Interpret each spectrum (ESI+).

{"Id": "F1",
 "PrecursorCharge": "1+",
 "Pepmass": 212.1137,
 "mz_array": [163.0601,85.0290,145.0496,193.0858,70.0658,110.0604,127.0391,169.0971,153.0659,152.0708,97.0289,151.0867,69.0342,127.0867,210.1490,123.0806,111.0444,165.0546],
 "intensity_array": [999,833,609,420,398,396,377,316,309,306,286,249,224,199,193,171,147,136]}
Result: The ion is C7H18NO6+. It comes off at 78 s.
Annotated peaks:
  69.0342: C4H5O+ (C3H13NO5 lost)
  70.0658: C4H8N+ (C3H10O6 lost)
  85.0290: C4H5O2+ (C3H13NO4 lost)
  97.0289: C5H5O2+ (C2H13NO4 lost)
  110.0604: C6H8NO+ (CH10O5 lost)
  111.0444: C6H7O2+ (CH11NO4 lost)
  127.0391: C6H7O3+ (CH11NO3 lost)
  145.0496: C6H9O4+ (CH9NO2 lost)
  163.0601: C6H11O5+ (CH7NO lost)
Candidates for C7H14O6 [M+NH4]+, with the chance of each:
  30% Methyl beta-galactoside, COC1OC(CO)C(O)C(O)C1O
  70% something else

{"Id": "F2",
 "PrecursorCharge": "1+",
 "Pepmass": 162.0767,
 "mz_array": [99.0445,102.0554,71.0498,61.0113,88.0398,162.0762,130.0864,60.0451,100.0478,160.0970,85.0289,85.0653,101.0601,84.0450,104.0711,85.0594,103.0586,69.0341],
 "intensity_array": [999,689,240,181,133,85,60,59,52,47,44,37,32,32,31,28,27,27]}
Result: The ion is C6H12NO4+. It comes off at 78 s.
Annotated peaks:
  60.0451: C2H6NO+ (C4H6O3 lost)
  71.0498: C4H7O+ (C2H5NO3 lost)
  85.0289: C4H5O2+ (C2H7NO2 lost)
  88.0398: C3H6NO2+ (C3H6O2 lost)
  99.0445: C5H7O2+ (CH5NO2 lost)
  102.0554: C4H8NO2+ (C2H4O2 lost)
  162.0762: C6H12NO4+ (precursor)

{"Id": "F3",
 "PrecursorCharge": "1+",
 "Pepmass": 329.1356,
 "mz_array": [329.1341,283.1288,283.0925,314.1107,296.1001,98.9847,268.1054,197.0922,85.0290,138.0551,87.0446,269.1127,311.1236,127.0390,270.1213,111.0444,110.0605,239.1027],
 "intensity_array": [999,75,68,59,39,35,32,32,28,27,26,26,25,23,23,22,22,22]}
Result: Ion C14H21N2O7+, likely [M+H]+ of C14H20N2O7; structure open. Likely class: Carboxylic acids and derivatives. It comes off at 78 s.
Annotated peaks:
  85.0290: C4H5O2+
  87.0446: C4H7O2+
  110.0605: C6H8NO+
  111.0444: C6H7O2+
  127.0390: C6H7O3+
  138.0551: C7H8NO2+ (C7H13NO5 lost)
  197.0922: C9H13N2O3+ (C5H8O4 lost)
  239.1027: C11H15N2O4+ (C3H6O3 lost)
  268.1054: C12H16N2O5+•
  269.1127: C12H17N2O5+ (C2H4O2 lost)
  270.1213: C12H18N2O5+•
  283.0925: C12H15N2O6+ (C2H6O lost)
  283.1288: C13H19N2O5+ (CH2O2 lost)
  296.1001: C13H16N2O6+•
  311.1236: C14H19N2O6+ (H2O lost)
  314.1107: C13H18N2O7+•
  329.1341: C14H21N2O7+ (precursor)
Candidates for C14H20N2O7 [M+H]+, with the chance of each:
  35% CC=C(NC1=C(OC)C(=NCC(=O)O)CC(O)(CO)C1)C(=O)O
  7% COC1=C(NCC(=O)O)CC(=CO)C=C1NC(C(=O)O)C(C)O
  58% something else

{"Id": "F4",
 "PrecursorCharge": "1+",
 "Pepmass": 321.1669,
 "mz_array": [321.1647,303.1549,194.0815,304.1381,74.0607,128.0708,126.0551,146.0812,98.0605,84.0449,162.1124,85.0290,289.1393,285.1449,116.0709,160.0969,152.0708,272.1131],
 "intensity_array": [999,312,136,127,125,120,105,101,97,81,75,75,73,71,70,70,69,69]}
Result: The ion is C13H25N2O7+. It comes off at 79 s.
Annotated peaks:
  74.0607: C3H8NO+
  84.0449: C4H6NO+
  85.0290: C4H5O2+
  98.0605: C5H8NO+
  116.0709: C5H10NO2+
  126.0551: C6H8NO2+ (C7H17NO5 lost)
  128.0708: C6H10NO2+ (C7H15NO5 lost)
  146.0812: C6H12NO3+ (C7H13NO4 lost)
  152.0708: C8H10NO2+ (C5H15NO5 lost)
  160.0969: C7H14NO3+ (C6H11NO4 lost)
  162.1124: C7H16NO3+ (C6H9NO4 lost)
  194.0815: C10H12NO3+ (C3H13NO4 lost)
  272.1131: C12H18NO6+ (CH7NO lost)
  285.1449: C13H21N2O5+ (2 H2O lost)
  289.1393: C12H21N2O6+ (CH4O lost)
  303.1549: C13H23N2O6+ (H2O lost)
  321.1647: C13H25N2O7+ (precursor)

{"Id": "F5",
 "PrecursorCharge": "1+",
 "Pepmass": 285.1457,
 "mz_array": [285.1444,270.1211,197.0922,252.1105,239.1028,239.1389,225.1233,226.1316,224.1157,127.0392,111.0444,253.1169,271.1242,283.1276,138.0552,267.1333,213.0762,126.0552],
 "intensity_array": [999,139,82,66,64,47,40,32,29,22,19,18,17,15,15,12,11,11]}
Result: The ion is C13H21N2O5+. Likely class: Carboxylic acids and derivatives. It comes off at 81 s.
Annotated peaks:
  111.0444: C6H7O2+ (C7H14N2O3 lost)
  126.0552: C6H8NO2+ (C7H13NO3 lost)
  127.0392: C6H7O3+ (C7H14N2O2 lost)
  138.0552: C7H8NO2+ (C6H13NO3 lost)
  197.0922: C9H13N2O3+ (C4H8O2 lost)
  213.0762: C10H13O5+ (C3H8N2 lost)
  224.1157: C11H16N2O3+•
  225.1233: C11H17N2O3+ (C2H4O2 lost)
  226.1316: C11H18N2O3+•
  239.1028: C11H15N2O4+ (C2H6O lost)
  239.1389: C12H19N2O3+ (CH2O2 lost)
  252.1105: C12H16N2O4+•
  270.1211: C12H18N2O5+•
  285.1444: C13H21N2O5+ (precursor)

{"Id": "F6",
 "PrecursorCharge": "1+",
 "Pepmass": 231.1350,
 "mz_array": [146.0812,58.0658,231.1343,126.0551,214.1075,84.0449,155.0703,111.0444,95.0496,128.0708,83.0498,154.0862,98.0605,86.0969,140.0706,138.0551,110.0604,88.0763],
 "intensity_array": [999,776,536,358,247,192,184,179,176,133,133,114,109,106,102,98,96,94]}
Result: The ion is C10H19N2O4+. It comes off at 83 s.
Annotated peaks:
  58.0658: C3H8N+ (C7H11NO4 lost)
  83.0498: C5H7O+ (C5H12N2O3 lost)
  84.0449: C4H6NO+ (C6H13NO3 lost)
  86.0969: C5H12N+ (C5H7NO4 lost)
  88.0763: C4H10NO+ (C6H9NO3 lost)
  95.0496: C6H7O+ (C4H12N2O3 lost)
  98.0605: C5H8NO+ (C5H11NO3 lost)
  110.0604: C6H8NO+ (C4H11NO3 lost)
  111.0444: C6H7O2+ (C4H12N2O2 lost)
  126.0551: C6H8NO2+ (C4H11NO2 lost)
  128.0708: C6H10NO2+ (C4H9NO2 lost)
  138.0551: C7H8NO2+ (C3H11NO2 lost)
  140.0706: C7H10NO2+ (C3H9NO2 lost)
  146.0812: C6H12NO3+ (C4H7NO lost)
  154.0862: C8H12NO2+ (C2H7NO2 lost)
  155.0703: C8H11O3+ (C2H8N2O lost)
  214.1075: C10H16NO4+ (NH3 lost)
  231.1343: C10H19N2O4+ (precursor)

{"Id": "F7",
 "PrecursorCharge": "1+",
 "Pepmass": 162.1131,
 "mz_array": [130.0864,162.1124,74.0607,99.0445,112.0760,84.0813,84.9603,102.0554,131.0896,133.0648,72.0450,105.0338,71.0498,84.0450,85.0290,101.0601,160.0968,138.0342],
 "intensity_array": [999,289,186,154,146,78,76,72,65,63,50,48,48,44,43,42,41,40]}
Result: The ion is C7H16NO3+. It comes off at 84 s.
Annotated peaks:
  71.0498: C4H7O+ (C3H9NO2 lost)
  72.0450: C3H6NO+ (C4H10O2 lost)
  74.0607: C3H8NO+ (C4H8O2 lost)
  84.0450: C4H6NO+ (C3H10O2 lost)
  84.0813: C5H10N+ (C2H6O3 lost)
  85.0290: C4H5O2+ (C3H11NO lost)
  99.0445: C5H7O2+ (C2H9NO lost)
  101.0601: C5H9O2+ (C2H7NO lost)
  102.0554: C4H8NO2+ (C3H8O lost)
  112.0760: C6H10NO+ (CH6O2 lost)
  130.0864: C6H12NO2+ (CH4O lost)
  162.1124: C7H16NO3+ (precursor)

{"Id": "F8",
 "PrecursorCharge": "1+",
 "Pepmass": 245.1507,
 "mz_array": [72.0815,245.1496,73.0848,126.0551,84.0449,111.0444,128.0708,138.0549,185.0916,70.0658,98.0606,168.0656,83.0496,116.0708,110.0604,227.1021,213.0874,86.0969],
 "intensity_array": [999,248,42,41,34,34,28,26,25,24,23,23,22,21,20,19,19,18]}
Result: The ion is C11H21N2O4+. It comes off at 84 s.
Annotated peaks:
  72.0815: C4H10N+ (C7H11NO4 lost)
  126.0551: C6H8NO2+ (C5H13NO2 lost)
  245.1496: C11H21N2O4+ (precursor)

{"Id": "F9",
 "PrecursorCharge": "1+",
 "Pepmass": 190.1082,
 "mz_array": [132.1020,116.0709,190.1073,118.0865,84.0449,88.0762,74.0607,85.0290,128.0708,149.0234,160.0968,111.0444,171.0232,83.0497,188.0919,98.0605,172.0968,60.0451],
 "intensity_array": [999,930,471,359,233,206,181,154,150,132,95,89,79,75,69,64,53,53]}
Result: The ion is C8H16NO4+. It comes off at 85 s.
Annotated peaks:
  60.0451: C2H6NO+ (C6H10O3 lost)
  74.0607: C3H8NO+ (C5H8O3 lost)
  83.0497: C5H7O+ (C3H9NO3 lost)
  84.0449: C4H6NO+ (C4H10O3 lost)
  85.0290: C4H5O2+ (C4H11NO2 lost)
  88.0762: C4H10NO+ (C4H6O3 lost)
  98.0605: C5H8NO+ (C3H8O3 lost)
  111.0444: C6H7O2+ (C2H9NO2 lost)
  116.0709: C5H10NO2+ (C3H6O2 lost)
  118.0865: C5H12NO2+ (C3H4O2 lost)
  128.0708: C6H10NO2+ (C2H6O2 lost)
  132.1020: C6H14NO2+ (C2H2O2 lost)
  160.0968: C7H14NO3+ (CH2O lost)
  172.0968: C8H14NO3+ (H2O lost)
  190.1073: C8H16NO4+ (precursor)

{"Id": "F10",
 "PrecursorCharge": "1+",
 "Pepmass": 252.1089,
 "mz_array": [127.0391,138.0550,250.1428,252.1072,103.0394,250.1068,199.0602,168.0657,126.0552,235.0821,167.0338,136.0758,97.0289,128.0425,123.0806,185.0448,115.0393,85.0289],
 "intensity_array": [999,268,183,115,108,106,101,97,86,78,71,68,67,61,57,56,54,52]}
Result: The ion is C9H18NO7+. It comes off at 88 s.
Annotated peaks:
  85.0289: C4H5O2+ (C5H13NO5 lost)
  97.0289: C5H5O2+ (C4H13NO5 lost)
  103.0394: C4H7O3+ (C5H11NO4 lost)
  115.0393: C5H7O3+ (C4H11NO4 lost)
  123.0806: C8H11O+ (CH7NO6 lost)
  127.0391: C6H7O3+ (C3H11NO4 lost)
  167.0338: C8H7O4+ (CH11NO3 lost)
  168.0657: C8H10NO3+ (CH8O4 lost)
  185.0448: C8H9O5+ (CH9NO2 lost)
  199.0602: C9H11O5+ (2 H2O + NH3 lost)
  235.0821: C9H15O7+ (NH3 lost)
  252.1072: C9H18NO7+ (precursor)

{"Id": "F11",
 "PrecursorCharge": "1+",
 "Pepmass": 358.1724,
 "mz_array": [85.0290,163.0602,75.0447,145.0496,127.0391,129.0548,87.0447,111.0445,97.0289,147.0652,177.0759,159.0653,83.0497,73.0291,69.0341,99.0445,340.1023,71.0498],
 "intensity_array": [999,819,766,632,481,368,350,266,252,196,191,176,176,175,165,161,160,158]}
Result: Ion C13H28NO10+, likely [M+NH4]+ of C13H24O10; structure open. Likely class: Organooxygen compounds. It comes off at 90 s.
Annotated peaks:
  69.0341: C4H5O+
  71.0498: C4H7O+
  73.0291: C3H5O2+
  75.0447: C3H7O2+
  83.0497: C5H7O+
  85.0290: C4H5O2+
  87.0447: C4H7O2+
  97.0289: C5H5O2+
  99.0445: C5H7O2+
  111.0445: C6H7O2+
  127.0391: C6H7O3+
  129.0548: C6H9O3+
  145.0496: C6H9O4+
  147.0652: C6H11O4+
  159.0653: C7H11O4+ (C6H17NO6 lost)
  163.0602: C6H11O5+ (C7H17NO5 lost)
  177.0759: C7H13O5+ (C6H15NO5 lost)

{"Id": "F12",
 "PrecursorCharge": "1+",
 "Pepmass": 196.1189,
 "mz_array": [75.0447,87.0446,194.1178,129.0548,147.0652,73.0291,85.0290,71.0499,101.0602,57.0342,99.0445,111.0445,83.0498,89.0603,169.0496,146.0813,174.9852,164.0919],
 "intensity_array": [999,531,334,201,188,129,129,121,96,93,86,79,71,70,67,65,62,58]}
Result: Ion C7H18NO5+, likely [M+NH4]+ of C7H14O5; structure open. It comes off at 91 s.
Annotated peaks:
  57.0342: C3H5O+ (C4H13NO4 lost)
  71.0499: C4H7O+ (C3H11NO4 lost)
  73.0291: C3H5O2+ (C4H13NO3 lost)
  75.0447: C3H7O2+ (C4H11NO3 lost)
  83.0498: C5H7O+ (C2H11NO4 lost)
  85.0290: C4H5O2+ (C3H13NO3 lost)
  87.0446: C4H7O2+ (C3H11NO3 lost)
  89.0603: C4H9O2+ (C3H9NO3 lost)
  99.0445: C5H7O2+ (C2H11NO3 lost)
  101.0602: C5H9O2+ (C2H9NO3 lost)
  111.0445: C6H7O2+ (CH11NO3 lost)
  129.0548: C6H9O3+ (CH9NO2 lost)
  147.0652: C6H11O4+ (CH7NO lost)
  164.0919: C6H14NO4+ (CH4O lost)

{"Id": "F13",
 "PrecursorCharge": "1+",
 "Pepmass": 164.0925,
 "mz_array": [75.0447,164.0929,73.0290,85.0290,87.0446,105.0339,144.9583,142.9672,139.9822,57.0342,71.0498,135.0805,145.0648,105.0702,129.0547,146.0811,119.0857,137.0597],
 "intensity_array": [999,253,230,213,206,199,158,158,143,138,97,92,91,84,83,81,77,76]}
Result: The ion is C6H14NO4+. It comes off at 93 s.
Annotated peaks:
  57.0342: C3H5O+ (C3H9NO3 lost)
  71.0498: C4H7O+ (C2H7NO3 lost)
  73.0290: C3H5O2+ (C3H9NO2 lost)
  75.0447: C3H7O2+ (C3H7NO2 lost)
  85.0290: C4H5O2+ (C2H9NO2 lost)
  87.0446: C4H7O2+ (C2H7NO2 lost)
  129.0547: C6H9O3+ (H2O + NH3 lost)
  164.0929: C6H14NO4+ (precursor)

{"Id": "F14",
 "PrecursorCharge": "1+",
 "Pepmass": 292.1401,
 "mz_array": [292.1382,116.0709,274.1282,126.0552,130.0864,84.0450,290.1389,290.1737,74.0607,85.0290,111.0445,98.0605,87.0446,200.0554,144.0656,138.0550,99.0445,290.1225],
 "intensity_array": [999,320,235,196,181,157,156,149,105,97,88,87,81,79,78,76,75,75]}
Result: Tentative composition C12H22NO7+. It comes off at 93 s.
Annotated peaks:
  74.0607: C3H8NO+
  84.0450: C4H6NO+
  85.0290: C4H5O2+
  87.0446: C4H7O2+
  98.0605: C5H8NO+ (C7H14O6 lost)
  99.0445: C5H7O2+ (C7H15NO5 lost)
  111.0445: C6H7O2+ (C6H15NO5 lost)
  116.0709: C5H10NO2+ (C7H12O5 lost)
  126.0552: C6H8NO2+ (C6H14O5 lost)
  130.0864: C6H12NO2+ (C6H10O5 lost)
  138.0550: C7H8NO2+ (C5H14O5 lost)
  144.0656: C6H10NO3+ (C6H12O4 lost)
  274.1282: C12H20NO6+ (H2O lost)
  292.1382: C12H22NO7+ (precursor)

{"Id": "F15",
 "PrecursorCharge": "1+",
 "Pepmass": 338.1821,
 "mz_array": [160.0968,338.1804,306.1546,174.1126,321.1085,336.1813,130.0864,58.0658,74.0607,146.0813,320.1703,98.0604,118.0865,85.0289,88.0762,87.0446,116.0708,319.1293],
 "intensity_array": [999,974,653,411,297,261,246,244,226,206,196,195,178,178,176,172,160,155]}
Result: The ion is C14H28NO8+. Likely class: Organooxygen compounds. It comes off at 93 s.
Annotated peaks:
  58.0658: C3H8N+
  74.0607: C3H8NO+
  85.0289: C4H5O2+
  87.0446: C4H7O2+
  88.0762: C4H10NO+
  98.0604: C5H8NO+
  116.0708: C5H10NO2+
  118.0865: C5H12NO2+
  130.0864: C6H12NO2+
  146.0813: C6H12NO3+ (C8H16O5 lost)
  160.0968: C7H14NO3+ (C7H14O5 lost)
  174.1126: C8H16NO3+ (C6H12O5 lost)
  306.1546: C13H24NO7+ (CH4O lost)
  320.1703: C14H26NO7+ (H2O lost)
  338.1804: C14H28NO8+ (precursor)

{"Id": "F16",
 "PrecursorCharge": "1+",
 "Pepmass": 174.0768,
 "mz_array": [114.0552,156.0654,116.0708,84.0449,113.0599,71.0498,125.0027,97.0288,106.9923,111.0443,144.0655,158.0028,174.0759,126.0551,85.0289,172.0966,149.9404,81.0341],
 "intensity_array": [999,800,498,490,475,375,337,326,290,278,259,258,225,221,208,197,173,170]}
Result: The ion is C7H12NO4+. It comes off at 94 s.
Annotated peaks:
  71.0498: C4H7O+ (C3H5NO3 lost)
  81.0341: C5H5O+ (C2H7NO3 lost)
  84.0449: C4H6NO+ (C3H6O3 lost)
  85.0289: C4H5O2+ (C3H7NO2 lost)
  97.0288: C5H5O2+ (C2H7NO2 lost)
  111.0443: C6H7O2+ (CH5NO2 lost)
  113.0599: C6H9O2+ (CH3NO2 lost)
  114.0552: C5H8NO2+ (C2H4O2 lost)
  116.0708: C5H10NO2+ (C2H2O2 lost)
  126.0551: C6H8NO2+ (CH4O2 lost)
  144.0655: C6H10NO3+ (CH2O lost)
  156.0654: C7H10NO3+ (H2O lost)
  174.0759: C7H12NO4+ (precursor)

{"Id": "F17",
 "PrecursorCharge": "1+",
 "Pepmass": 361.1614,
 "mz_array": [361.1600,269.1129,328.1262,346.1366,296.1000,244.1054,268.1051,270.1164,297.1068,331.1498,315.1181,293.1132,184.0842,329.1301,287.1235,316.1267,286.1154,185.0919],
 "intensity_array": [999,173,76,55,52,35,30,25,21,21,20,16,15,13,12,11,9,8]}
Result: Ion C15H25N2O8+, likely [M+H]+ of C15H24N2O8; structure open. Likely class: Carboxylic acids and derivatives. It comes off at 95 s.
Annotated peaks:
  185.0919: C8H13N2O3+ (C7H12O5 lost)
  244.1054: C10H16N2O5+•
  268.1051: C9H18NO8+ (C6H7N lost)
  269.1129: C12H17N2O5+ (C3H8O3 lost)
  287.1235: C12H19N2O6+ (C3H6O2 lost)
  293.1132: C14H17N2O5+ (CH8O3 lost)
  296.1000: C13H16N2O6+•
  315.1181: C13H19N2O7+ (C2H6O lost)
  328.1262: C14H20N2O7+•
  331.1498: C14H23N2O7+ (CH2O lost)
  346.1366: C14H22N2O8+•
  361.1600: C15H25N2O8+ (precursor)

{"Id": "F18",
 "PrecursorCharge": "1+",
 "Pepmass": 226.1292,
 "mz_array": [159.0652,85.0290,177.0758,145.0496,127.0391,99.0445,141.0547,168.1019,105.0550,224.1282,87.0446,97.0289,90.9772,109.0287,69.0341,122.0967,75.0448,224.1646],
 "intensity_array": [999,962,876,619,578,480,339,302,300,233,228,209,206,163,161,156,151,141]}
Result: Ion C8H20NO6+, likely [M+NH4]+ of C8H16O6; structure open. Likely class: Organooxygen compounds. It comes off at 95 s.
Annotated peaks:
  69.0341: C4H5O+ (C4H15NO5 lost)
  75.0448: C3H7O2+ (C5H13NO4 lost)
  85.0290: C4H5O2+ (C4H15NO4 lost)
  87.0446: C4H7O2+ (C4H13NO4 lost)
  97.0289: C5H5O2+ (C3H15NO4 lost)
  99.0445: C5H7O2+ (C3H13NO4 lost)
  105.0550: C4H9O3+ (C4H11NO3 lost)
  109.0287: C6H5O2+ (C2H15NO4 lost)
  127.0391: C6H7O3+ (C2H13NO3 lost)
  141.0547: C7H9O3+ (CH11NO3 lost)
  145.0496: C6H9O4+ (C2H11NO2 lost)
  159.0652: C7H11O4+ (CH9NO2 lost)
  177.0758: C7H13O5+ (CH7NO lost)

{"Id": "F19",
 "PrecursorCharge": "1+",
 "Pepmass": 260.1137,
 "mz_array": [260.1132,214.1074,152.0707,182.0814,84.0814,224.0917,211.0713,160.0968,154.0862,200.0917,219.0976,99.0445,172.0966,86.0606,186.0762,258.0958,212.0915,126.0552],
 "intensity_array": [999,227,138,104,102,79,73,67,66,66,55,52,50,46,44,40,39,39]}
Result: The ion is C11H18NO6+. It comes off at 97 s.
Annotated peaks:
  84.0814: C5H10N+ (C6H8O6 lost)
  86.0606: C4H8NO+ (C7H10O5 lost)
  99.0445: C5H7O2+ (C6H11NO4 lost)
  126.0552: C6H8NO2+ (C5H10O4 lost)
  152.0707: C8H10NO2+ (C3H8O4 lost)
  154.0862: C8H12NO2+ (C3H6O4 lost)
  160.0968: C7H14NO3+ (C4H4O3 lost)
  172.0966: C8H14NO3+ (C3H4O3 lost)
  182.0814: C9H12NO3+ (C2H6O3 lost)
  186.0762: C8H12NO4+ (C3H6O2 lost)
  200.0917: C9H14NO4+ (C2H4O2 lost)
  212.0915: C10H14NO4+ (CH4O2 lost)
  214.1074: C10H16NO4+ (CH2O2 lost)
  224.0917: C11H14NO4+ (2 H2O lost)
  260.1132: C11H18NO6+ (precursor)

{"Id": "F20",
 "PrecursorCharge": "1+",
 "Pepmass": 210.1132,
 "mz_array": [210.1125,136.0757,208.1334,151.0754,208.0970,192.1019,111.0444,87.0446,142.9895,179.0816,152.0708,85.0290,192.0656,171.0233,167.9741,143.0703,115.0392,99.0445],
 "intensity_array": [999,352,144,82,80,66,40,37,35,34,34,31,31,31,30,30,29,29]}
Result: The ion is C11H16NO3+. It comes off at 97 s.
Annotated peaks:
  85.0290: C4H5O2+ (C7H11NO lost)
  87.0446: C4H7O2+ (C7H9NO lost)
  99.0445: C5H7O2+ (C6H9NO lost)
  111.0444: C6H7O2+ (C5H9NO lost)
  115.0392: C5H7O3+ (C6H9N lost)
  136.0757: C8H10NO+ (C3H6O2 lost)
  143.0703: C7H11O3+ (C4H5N lost)
  151.0754: C9H11O2+ (C2H5NO lost)
  152.0708: C8H10NO2+ (C3H6O lost)
  192.1019: C11H14NO2+ (H2O lost)
  210.1125: C11H16NO3+ (precursor)

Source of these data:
Listed for the study as a whole: Synechococcus, environmental samples
Acquired on: Q Exactive HF-X
Preparation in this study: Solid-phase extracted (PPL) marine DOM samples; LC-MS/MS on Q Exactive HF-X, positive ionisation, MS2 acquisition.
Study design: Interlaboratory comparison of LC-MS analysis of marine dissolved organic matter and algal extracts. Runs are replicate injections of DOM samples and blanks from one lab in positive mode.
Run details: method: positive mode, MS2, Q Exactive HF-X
Data set: DOM Interlab-LCMS 2021 - lab 18
Tags: DOM, Interlab LCMS
